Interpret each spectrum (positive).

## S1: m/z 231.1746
[121.101, 999] C9H13+ loss of C7H10O
[95.086, 886] C7H11+ loss of C9H12O
[157.101, 684] C12H13+ loss of C4H10O
[109.065, 402] C7H9O+ loss of C9H14
[109.101, 332] C8H13+ loss of C8H10O
[123.117, 303] C9H15+ loss of C7H8O
[119.086, 300] C9H11+ loss of C7H12O
[107.086, 242] C8H11+ loss of C8H12O
[147.117, 234] C11H15+ loss of C5H8O
[133.101, 211] C10H13+ loss of C6H10O
What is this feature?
Composition C16H23O+; not identified further. It comes off at 5.8 min.

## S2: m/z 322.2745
[93.070, 999] C7H9+
[161.133, 993] C12H17+ loss of C8H19NO2
[107.086, 755] C8H11+
[121.101, 753] C9H13+
[95.086, 677] C7H11+
[105.070, 662] C8H9+
[119.086, 645] C9H11+
[81.070, 624] C6H9+
[163.148, 566] C12H19+ loss of C8H17NO2
[109.101, 492] C8H13+
Which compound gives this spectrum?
Composition C20H36NO2+; not identified further. It comes off at 5.9 min.
Possible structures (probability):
  mestanolone, CC12CCC(=O)CC1CCC1C2CCC2(C)C1CCC2(C)O as [M+NH4]+, p=0.08
  rosiptor, C=C1CCC2C(CN)C(C3(C)CCC(O)CC3CO)CCC12C as [M+H]+, p=0.08
  not listed, p=0.84

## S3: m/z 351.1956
[93.070, 999] C7H9+
[187.076, 928] C12H11O2+ loss of C11H16O
[147.117, 311] C11H15+
[159.117, 295] C12H15+ loss of C11H12O3
[315.175, 289] C23H23O+ loss of 2 H2O
[333.187, 231] C23H25O2+ loss of H2O
[107.086, 180] C8H11+
[91.054, 176] C7H7+
[171.080, 152] C12H11O+ loss of C11H16O2
[90.977, 147]
Best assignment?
Composition C23H27O3+; not identified further. It comes off at 6.1 min.

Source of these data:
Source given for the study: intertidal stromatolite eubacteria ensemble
Mass spectrometer: Q Exactive
Preparation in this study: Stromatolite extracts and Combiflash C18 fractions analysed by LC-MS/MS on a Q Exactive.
Setting: intertidal pool
Project: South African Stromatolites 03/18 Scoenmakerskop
